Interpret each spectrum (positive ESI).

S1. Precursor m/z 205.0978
{"ms2": [[188.0711,10000,"C11H10NO2+ (NH3 lost)"],[146.0598,4387,"C9H8NO+ (C2H5NO lost)"],[118.0646,2625,"C8H8N+ (C3H5NO2 lost)"],[144.0794,1458],[143.0725,1243,"C10H9N+•"],[159.0941,947],[170.0610,565],[189.0698,562]]}
Interpretation: Tryptophan, C11H12N2O2, [M+H]+, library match (level 2). SMILES NC(Cc1c[nH]c2ccccc12)C(=O)O Ambiguous: O=C(O)CNCc1c[nH]c2ccccc12 fits too. Class: Organoheterocyclic compounds > Indoles and derivatives. Eluted at 32 s.

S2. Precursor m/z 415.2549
{"ms2": [[133.0857,10000,"C6H13O3+"],[89.0593,9868,"C4H9O2+"],[177.1123,4451,"C8H17O4+"],[415.2586,905],[134.0889,811],[221.1378,731,"C10H21O5+ (C8H18O5 lost)"],[86.0983,629],[188.0693,593],[327.2075,543],[107.0739,521],[301.1394,499],[257.0061,420],[103.0384,413]]}
Interpretation: Level 3: C18H38O10 | [M+H]+ | Nonaethylene glycol or isomer | OCCOCCOCCOCCOCCOCCOCCOCCOCCO. (Organic oxygen compounds > Organooxygen compounds). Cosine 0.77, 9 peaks. Eluted at 37 s.

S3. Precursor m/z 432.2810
{"ms2": [[133.0864,10000,"C6H13O3+"],[415.2553,9434],[89.0590,5771,"C4H9O2+"],[177.1135,2937,"C11H15NO+•"],[416.2601,1642],[134.0905,786],[371.2260,765,"C16H35O9+ (C2H7NO lost)"],[205.0965,738],[221.1357,710],[327.1946,676],[283.1773,669],[432.2798,621,"precursor"],[195.1243,593],[188.0704,552,"C11H10NO2+"]]}
Interpretation: Composition C18H42NO10+; not identified further. Likely class: Organooxygen compounds. Estimated probability 1.00. Eluted at 37 s.

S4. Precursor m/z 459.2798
{"ms2": [[89.0591,10000,"C4H9O2+"],[133.0858,9390,"C6H13O3+"],[177.1119,6592,"C8H17O4+"],[459.2785,2340,"precursor"],[87.0437,1102,"C4H7O2+"],[107.0701,823,"C4H11O3+"],[134.0880,723],[131.0683,598],[221.1369,580,"C10H21O5+"],[178.1153,539],[371.2297,533],[91.0784,462],[415.2504,450]]}
Interpretation: C20H42O11, [M+H]+: decaethylene glycol or an isomer (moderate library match). OCCOCCOCCOCCOCCOCCOCCOCCOCCOCCO. Compound class: Organic oxygen compounds / Organooxygen compounds. Eluted at 46 s.

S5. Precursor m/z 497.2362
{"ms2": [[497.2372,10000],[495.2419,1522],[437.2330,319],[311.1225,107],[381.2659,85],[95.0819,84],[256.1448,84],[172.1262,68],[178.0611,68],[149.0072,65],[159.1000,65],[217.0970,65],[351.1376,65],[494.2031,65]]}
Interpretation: Unknown. Eluted at 47 s.

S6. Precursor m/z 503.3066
{"ms2": [[133.0853,10000,"C6H13O3+"],[89.0591,8384,"C4H9O2+"],[177.1117,4526,"C8H17O4+"],[221.1389,2076,"C10H21O5+"],[107.0692,1351,"C4H11O3+"],[503.3045,1000,"precursor"],[87.0438,912,"C4H7O2+"],[134.0862,813],[103.0382,747],[240.0059,637],[459.2721,626],[355.8324,538],[218.0927,527],[113.0646,505]]}
Interpretation: C22H46O12, [M+H]+: undecaethylene glycol or an isomer (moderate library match). OCCOCCOCCOCCOCCOCCOCCOCCOCCOCCOCCO. Compound class: Organic oxygen compounds > Organooxygen compounds. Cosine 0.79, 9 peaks. Eluted at 61 s.

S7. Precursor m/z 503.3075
{"ms2": [[133.0867,10000],[89.0597,7568,"C4H9O2+"],[177.1129,4373],[503.3073,1469,"precursor"],[87.0433,754,"C4H7O2+"],[221.1371,677,"C10H21O5+"],[178.1183,569],[265.1618,454],[175.0969,450,"C8H15O4+"],[283.1704,403]]}
Interpretation: Neutral formula C22H46O12 ([M+H]+); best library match undecaethylene glycol, SMILES OCCOCCOCCOCCOCCOCCOCCOCCOCCOCCOCCO. (Organooxygen compounds). Eluted at 63 s.

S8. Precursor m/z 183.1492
{"ms2": [[156.1384,10000,"C9H18NO+ (HCN lost)"],[183.1491,3442,"precursor"],[159.9698,1736],[131.9740,948],[113.9629,787],[97.9701,721],[141.9603,561],[157.1394,426]]}
Interpretation: Likely formula C10H18N2O ([M+H]+, ion C10H19N2O+). Estimated probability 0.92. Eluted at 78 s.

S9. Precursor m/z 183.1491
{"ms2": [[156.1381,10000,"C9H18NO+ (HCN lost)"],[183.1487,3613,"precursor"],[159.9676,1464],[131.9724,687],[113.9634,626],[85.0655,558,"C5H9O+ (C5H10N2 lost)"],[157.1418,493]]}
Interpretation: Likely formula C10H18N2O ([M+H]+, ion C10H19N2O+). Estimated probability 0.92. Eluted at 79 s.

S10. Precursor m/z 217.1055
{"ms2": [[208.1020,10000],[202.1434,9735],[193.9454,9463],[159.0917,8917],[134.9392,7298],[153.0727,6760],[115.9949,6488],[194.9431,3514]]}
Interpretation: Unknown. Eluted at 104 s.

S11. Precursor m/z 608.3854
{"ms2": [[591.3550,10000,"C26H55O14+ (NH3 lost)"],[133.0865,8047,"C6H13O3+"],[608.3812,4885,"precursor"],[177.1129,4602],[89.0611,3906],[592.3557,2803],[221.1396,1927,"C13H19NO2+•"],[309.1940,1646,"C17H27NO4+•"],[222.1472,1543,"C13H20NO2+"],[430.9348,1465],[117.0867,1157],[188.9184,1080],[255.1210,1080,"C13H19O5+"],[231.1389,1028]]}
Interpretation: HO-PEG13-OH, OCCOCCOCCOCCOCCOCCOCCOCCOCCOCCOCCOCCOCCO; C26H54O14, [M+NH4]+. No standard was run. Likely class: Organooxygen compounds. Estimated probability 1.00. Eluted at 124 s.
Chance of each structure for C26H54O14 [M+NH4]+: HO-PEG13-OH, OCCOCCOCCOCCOCCOCCOCCOCCOCCOCCOCCOCCOCCO (1.00); none of these (0.00)

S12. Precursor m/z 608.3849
{"ms2": [[591.3568,10000,"C26H55O14+ (NH3 lost)"],[608.3857,7974,"precursor"],[177.1131,7490],[89.0592,7344,"C4H9O2+"],[133.0837,6201],[221.1388,3840,"C10H21O5+"],[592.3643,1857],[103.0381,1666,"C4H7O3+"],[397.2473,1456],[131.0684,1414],[520.8176,1076],[593.3743,1076],[222.2004,907],[196.0484,865]]}
Interpretation: HO-PEG13-OH, OCCOCCOCCOCCOCCOCCOCCOCCOCCOCCOCCOCCOCCO; C26H54O14, [M+NH4]+. No standard was run. Likely class: Organooxygen compounds. Estimated probability 0.92. Eluted at 126 s.
Chance of each structure for C26H54O14 [M+NH4]+: HO-PEG13-OH, OCCOCCOCCOCCOCCOCCOCCOCCOCCOCCOCCOCCOCCO (0.92); none of these (0.08)

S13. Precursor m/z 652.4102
{"ms2": [[89.0592,10000,"C4H9O2+"],[635.3831,7549],[177.1110,7139,"C8H17O4+"],[652.4105,6929,"precursor"],[133.0852,6392,"C6H13O3+"],[221.1354,1749],[636.3890,1665],[87.0442,1473,"C4H7O2+"],[265.1647,1163],[134.0900,879],[103.0393,795],[637.3840,795],[327.1946,778],[591.3574,737]]}
Interpretation: Formula C28H58O15, ion [M+NH4]+. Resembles HO-PEG14-OH (OCCOCCOCCOCCOCCOCCOCCOCCOCCOCCOCCOCCOCCOCCO) but not peak for peak; possibly an isomer. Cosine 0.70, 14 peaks. Eluted at 136 s.

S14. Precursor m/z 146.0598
{"ms2": [[146.0588,10000,"precursor"],[118.0643,5439,"C8H8N+ (CO lost)"],[117.0549,2074],[122.0182,1729],[119.0680,392]]}
Interpretation: Composition C9H8NO+; not identified further. Estimated probability 1.00. Eluted at 152 s.

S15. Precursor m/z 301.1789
{"ms2": [[147.0804,10000,"C10H11O+ (C9H14O2 lost)"],[173.0963,4841,"C12H13O+ (C7H12O2 lost)"],[299.1376,3645],[283.1701,3188],[97.0640,3098,"C6H9O+"],[187.1116,2568,"C13H15O+ (C6H10O2 lost)"],[180.1018,2311],[265.1592,2280,"C19H21O+ (2 H2O lost)"],[158.0726,1205,"C11H10O+•"],[210.1018,1106],[255.1094,970],[171.0807,864,"C12H11O+ (C7H14O2 lost)"],[239.1420,803,"C17H19O+ (C2H6O2 lost)"],[145.0646,795,"C10H9O+ (C9H16O2 lost)"]]}
Interpretation: Likely formula C19H24O3 ([M+H]+, ion C19H25O3+). Estimated probability 0.91. Eluted at 156 s.
Chance of each structure for C19H24O3 [M+H]+: CC12C=CC(=O)C=C1CCC1C2C(O)CC2(C)C(=O)CCC12 (0.15); 17beta-Hydroxy-3-methoxyestra-1,3,5(10)-trien-16-one, COc1ccc2c(c1)CCC1C2CCC2(C)C(O)C(=O)CC12 (0.04); COc1ccc2c(c1)CCC1C2CCC2(C)OC(=O)CCC12 (0.03); none of these (0.78)

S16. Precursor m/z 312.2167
{"ms2": [[312.2160,10000,"precursor"],[85.0275,3704,"C4H5O2+"],[123.1165,2358,"C9H15+ (C8H15NO4 lost)"],[253.1414,1217],[81.0712,557],[133.0985,359],[93.0669,301],[84.0814,294,"C5H10N+"],[192.0671,286],[86.0324,271],[194.0817,263],[145.1035,252],[211.0841,233],[254.1400,233]]}
Interpretation: Composition C17H30NO4+; not identified further. Estimated probability 0.97. Eluted at 161 s.

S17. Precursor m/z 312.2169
{"ms2": [[312.2172,10000,"precursor"],[85.0283,2394,"C4H5O2+"],[123.1163,1603,"C9H15+ (C8H15NO4 lost)"],[253.1422,1368,"C14H21O4+ (C3H9N lost)"],[151.1112,533,"C10H15O+ (C7H15NO3 lost)"],[81.0691,390,"C6H9+"],[310.1982,251],[144.1019,245,"C7H14NO2+ (C10H16O2 lost)"],[254.1488,220],[124.1197,149],[86.0318,126],[95.0875,107]]}
Interpretation: acylcarnitine; CAR 10:2; C17H29NO4; [M+H]+. Eluted at 163 s.

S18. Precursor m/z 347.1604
{"ms2": [[283.1072,10000,"C16H15N2O3+ (C2H8O2 lost)"],[301.1198,7046],[241.0968,5186,"C14H13N2O2+ (C4H10O3 lost)"],[226.0738,2749,"C13H10N2O2+•"],[255.1119,2554,"C15H15N2O2+ (C3H8O3 lost)"],[213.1000,1949,"C10H15NO4+•"],[302.1224,1727],[212.0954,1549],[211.0871,1392,"C13H11N2O+ (C5H12O4 lost)"],[198.0789,1364,"C12H10N2O+•"],[225.0650,1155],[284.1097,1127],[240.0896,1117,"C14H12N2O2+•"],[169.0769,1100]]}
Interpretation: Likely formula C18H22N2O5 ([M+H]+, ion C18H23N2O5+). Estimated probability 0.93. Eluted at 163 s.

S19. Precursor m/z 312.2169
{"ms2": [[312.2172,10000,"precursor"],[85.0284,2615,"C4H5O2+"],[123.1162,1412,"C9H15+ (C8H15NO4 lost)"],[253.1429,1232,"C14H21O4+ (C3H9N lost)"],[310.2003,398],[81.0705,389,"C6H9+"],[151.1112,312,"C10H15O+ (C7H15NO3 lost)"],[144.1029,238],[254.1456,233],[86.0316,118],[251.1266,107],[95.0876,106],[93.0724,105]]}
Interpretation: CAR 10:2, C17H29NO4, [M+H]+; acylcarnitine by its class-specific fragments. Eluted at 164 s.

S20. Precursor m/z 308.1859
{"ms2": [[308.1861,10000,"precursor"],[85.0282,7627,"C4H5O2+"],[249.1123,5986,"C14H17O4+ (C3H9N lost)"],[147.0808,5142,"C10H11O+ (C7H15NO3 lost)"],[165.0900,1866,"C10H13O2+ (C7H13NO2 lost)"],[123.0447,854,"C7H7O2+ (C10H19NO2 lost)"],[250.1162,739],[79.0552,511],[251.1263,389,"C14H19O4+ (C3H7N lost)"],[144.1014,329,"C7H14NO2+ (C10H12O2 lost)"]]}
Interpretation: Composition C17H26NO4+; not identified further. Estimated probability 1.00. Eluted at 164 s.

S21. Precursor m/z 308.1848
{"ms2": [[308.1848,10000,"precursor"],[85.0280,5474,"C4H5O2+"],[249.1110,4988,"C14H17O4+ (C3H9N lost)"],[147.0795,2351,"C10H11O+ (C7H15NO3 lost)"],[165.0907,1289,"C10H13O2+ (C7H13NO2 lost)"],[250.1146,641],[144.1025,289,"C7H14NO2+ (C10H12O2 lost)"],[123.0438,260,"C7H7O2+ (C10H19NO2 lost)"]]}
Interpretation: Composition C17H26NO4+; not identified further. Estimated probability 1.00. Eluted at 166 s.

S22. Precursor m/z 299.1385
{"ms2": [[299.1381,10000,"precursor"],[225.1025,1140,"C14H13N2O+ (C3H6O2 lost)"],[271.1446,712,"C16H19N2O2+ (CO lost)"],[211.1219,629,"C14H15N2+ (C3H4O3 lost)"],[194.0955,480,"C14H12N+ (C3H7NO3 lost)"],[212.1297,434,"C14H16N2+•"],[197.1046,402,"C10H15NO3+•"],[196.0978,360],[224.0922,337],[195.0928,330],[255.1122,317,"C15H15N2O2+ (C2H4O lost)"],[223.0863,304,"C14H11N2O+ (C3H8O2 lost)"],[226.1062,300],[240.1232,280]]}
Interpretation: Composition C17H19N2O3+; not identified further. Estimated probability 0.91. Eluted at 173 s.

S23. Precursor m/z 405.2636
{"ms2": [[405.2632,10000,"precursor"],[369.2432,6138,"C24H33O3+ (2 H2O lost)"],[351.2314,2469,"C24H31O2+ (3 H2O lost)"],[387.2540,1359,"C24H35O4+ (H2O lost)"],[333.2219,1332,"C24H29O+ (H8O4 lost)"],[370.2476,1057],[268.1799,934],[97.0644,817,"C6H9O+"],[253.1578,759],[371.2581,735],[241.1574,690,"C17H21O+ (C7H16O4 lost)"],[209.1348,660],[353.2481,618],[227.1444,521]]}
Interpretation: Likely formula C24H36O5 ([M+H]+, ion C24H37O5+). Likely class: Steroids and steroid derivatives. Estimated probability 0.90. Eluted at 178 s.
Chance of each structure for C24H36O5 [M+H]+: 7alpha,12alpha-dihydroxy-3-oxochol-4-en-24-oate, CC(CCC(=O)O)C1CCC2C3C(O)CC4=CC(=O)CCC4(C)C3CC(O)C12C (0.36); CC(CCC(=O)O)C1CCC2C3C(O)CC4=CC(=O)CCC4(C)C3(O)CCC12C (0.14); 3alpha,12alpha-Dihydroxy-6-oxo-5beta-chol-7-en-24-oic Acid, CC(CCC(=O)O)C1CCC2C3=CC(=O)C4CC(O)CCC4(C)C3CC(O)C21C (0.11); none of these (0.39)

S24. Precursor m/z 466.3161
{"ms2": [[412.2838,10000,"C26H38NO3+ (3 H2O lost)"],[430.2948,4329,"C26H40NO4+ (2 H2O lost)"],[337.2522,2888,"C24H33O+ (C2H11NO5 lost)"],[413.2871,2190],[158.0800,884,"C7H12NO3+"],[157.1023,877],[171.1156,837,"C13H15+"],[227.1433,822,"C16H19O+"],[213.1633,809,"C16H21+"],[431.3011,773],[209.1339,771],[145.0999,762,"C11H13+"],[338.2532,759],[199.1482,738,"C15H19+"]]}
Interpretation: Level 2: glycocholic acid | C26H43NO6 | [M+H]+ | CC(CCC(=O)NCC(=O)O)C1CCC2C3C(O)CC4CC(O)CCC4(C)C3CC(O)C12C. Class: Steroids and steroid derivatives. Eluted at 178 s.

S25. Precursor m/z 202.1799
{"ms2": [[202.1797,10000,"precursor"],[174.1849,6885,"C10H24NO+ (CO lost)"],[184.1700,2477,"C11H22NO+ (H2O lost)"],[156.1738,437,"C10H22N+ (CH2O2 lost)"]]}
Interpretation: Likely formula C11H23NO2 ([M+H]+, ion C11H24NO2+). Estimated probability 0.96. Eluted at 186 s.
Chance of each structure for C11H23NO2 [M+H]+: CCCCCCCCN(C=O)CCO (in silico) (0.18); none of these (0.82)

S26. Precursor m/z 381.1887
{"ms2": [[381.1878,10000,"precursor"],[321.1667,3367,"C16H26NaO5+ (C2H4O2 lost)"],[379.1742,1749],[319.1496,1427,"C16H24NaO5+ (C2H6O2 lost)"],[121.1012,1127,"C9H13+"],[323.1434,625],[161.1290,615],[322.1734,595],[177.1269,585,"C12H17O+"],[93.0705,539,"C7H9+"],[237.1476,535,"C14H21O3+ (C4H9NaO4 lost)"],[89.1083,462],[363.3023,426],[379.2455,366]]}
Interpretation: Likely formula C18H30O7 ([M+Na]+, ion C18H30NaO7+). Estimated probability 0.95. Eluted at 186 s.
Chance of each structure for C18H30O7 [M+Na]+: 2-[6-(2,4-diacetyloxybutyl)-3-methyloxan-2-yl]ethyl acetate, CC(=O)OCCC(CC1CCC(C)C(CCOC(C)=O)O1)OC(C)=O (0.15); none of these (0.85)

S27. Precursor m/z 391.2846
{"ms2": [[355.2635,10000,"C24H35O2+ (2 H2O lost)"],[371.2581,4004],[356.2661,2384],[373.2721,1510,"C24H37O3+ (H2O lost)"],[159.1166,1389,"C12H15+"],[372.2607,1364],[353.2455,1348],[213.1647,1345],[145.0998,1268],[119.0862,840,"C9H11+"],[133.1013,815,"C10H13+"],[147.1169,805,"C11H15+"],[337.2489,718],[131.0869,612]]}
Interpretation: Composition C24H39O4+; not identified further. Likely class: Steroids and steroid derivatives. Estimated probability 1.00. Eluted at 193 s.

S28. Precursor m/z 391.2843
{"ms2": [[355.2629,10000,"C24H35O2+ (2 H2O lost)"],[213.1635,2043,"C16H21+ (C8H18O4 lost)"],[356.2651,1975],[371.2573,1907],[373.2712,1488,"C24H37O3+ (H2O lost)"],[337.2538,1023],[133.1016,983,"C10H13+"],[119.0850,834,"C9H11+"],[145.1012,804,"C11H13+"],[171.1169,699,"C13H15+"],[353.2495,609],[372.2614,609],[245.1541,595,"C16H21O2+ (C8H18O2 lost)"],[161.1325,594,"C12H17+"]]}
Interpretation: Composition C24H39O4+; not identified further. Likely class: Steroids and steroid derivatives. Estimated probability 1.00. Eluted at 193 s.

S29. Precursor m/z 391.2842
{"ms2": [[355.2625,10000,"C24H35O2+ (2 H2O lost)"],[371.2584,2440],[356.2637,2147],[131.0849,1493,"C10H11+"],[213.1626,1461,"C16H21+ (C8H18O4 lost)"],[159.1175,1312],[133.1023,1169],[105.0700,1136,"C8H9+"],[353.2485,1122],[373.2696,1122],[161.1329,1099,"C12H17+"],[145.1034,1039],[147.1187,1025],[245.1531,872,"C16H21O2+ (C8H18O2 lost)"]]}
Interpretation: Composition C24H39O4+; not identified further. Likely class: Steroids and steroid derivatives. Estimated probability 1.00. Eluted at 194 s.

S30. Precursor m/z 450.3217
{"ms2": [[414.3003,10000,"C26H40NO3+ (2 H2O lost)"],[415.3038,2998],[339.2698,1504],[201.1618,1500],[432.3092,1134,"C26H42NO4+ (H2O lost)"],[175.1115,808],[121.1023,783],[159.1163,746],[389.2658,686],[85.0638,674],[149.1327,633],[321.2627,620,"C17H37O5+ (C9H7N lost)"],[161.1321,617,"C12H17+"],[175.1485,614,"C13H19+"]]}
Interpretation: Level 3: C26H43NO5 | [M+H]+ | Glycoursodeoxycholic acid or isomer | CC(CCC(=O)NCC(=O)O)C1CCC2C3C(O)CC4CC(O)CCC4(C)C3CCC12C The spectrum does not separate it from glycodeoxycholic acid (CC(CCC(=O)NCC(=O)O)C1CCC2C3CCC4CC(O)CCC4(C)C3CC(O)C12C). Class: Lipids and lipid-like molecules / Steroids and steroid derivatives. Eluted at 195 s.

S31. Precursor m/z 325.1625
{"ms2": [[325.1606,10000,"precursor"],[123.1169,2769,"C9H15+"],[265.1408,2249,"C13H22NaO4+ (C2H4O2 lost)"],[323.1815,1893],[81.0701,684,"C6H9+"],[263.1660,395],[243.1543,349],[266.1486,274],[203.1353,242],[141.1327,234],[124.1195,208],[264.1692,195],[205.1246,191],[83.0104,176,"C2H4NaO2+"]]}
Interpretation: Likely formula C15H26O6 ([M+Na]+, ion C15H26NaO6+). Estimated probability 0.96. Eluted at 202 s.
Chance of each structure for C15H26O6 [M+Na]+: 2,2-bis(acetyloxymethyl)heptyl acetate, CCCCCC(COC(C)=O)(COC(C)=O)COC(C)=O (0.08); (3,6-diacetyloxy-2,4-dimethylheptyl) acetate, CC(=O)OCC(C)C(OC(C)=O)C(C)CC(C)OC(C)=O (0.08); none of these (0.84)

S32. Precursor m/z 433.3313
{"ms2": [[397.3096,10000,"C27H41O2+ (2 H2O lost)"],[433.3320,9868,"precursor"],[415.3179,5337,"C27H43O3+ (H2O lost)"],[413.3071,4836],[398.3116,2886],[379.2984,2825,"C27H39O+ (3 H2O lost)"],[269.1917,2693],[109.1012,2607,"C8H13+"],[395.2918,2595],[177.1258,2107],[185.1315,1973,"C14H17+"],[173.1318,1901,"C13H17+"],[159.1168,1888,"C12H15+"],[377.2844,1779]]}
Interpretation: Composition C27H45O4+; not identified further. Likely class: Steroids and steroid derivatives. Estimated probability 0.99. Eluted at 202 s.

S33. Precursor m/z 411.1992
{"ms2": [[411.1994,10000,"precursor"],[351.1779,3074,"C17H28NaO6+ (C2H4O2 lost)"],[149.1321,2910,"C11H17+"],[409.2202,931],[107.0845,817,"C8H11+"],[93.0701,707,"C7H9+"],[291.1569,573],[352.1770,446],[121.1012,411,"C9H13+"],[81.0712,376],[349.1989,336,"C18H30NaO5+ (CH2O3 lost)"],[95.0855,334,"C7H11+"],[91.0543,301,"C7H7+"],[79.0538,299,"C6H7+"]]}
Interpretation: Likely formula C19H32O8 ([M+Na]+, ion C19H32NaO8+). Likely class: Carboxylic acids and derivatives. Estimated probability 0.95. Eluted at 209 s.

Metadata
Sample origin: Homo sapiens
Mass spectrometer: maXis
Study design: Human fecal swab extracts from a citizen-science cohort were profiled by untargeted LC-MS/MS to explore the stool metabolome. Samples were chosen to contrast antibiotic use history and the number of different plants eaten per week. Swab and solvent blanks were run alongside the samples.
Extract: 90% ethanol
Material: feces (swab extract)
Title: AMG 500 09202016
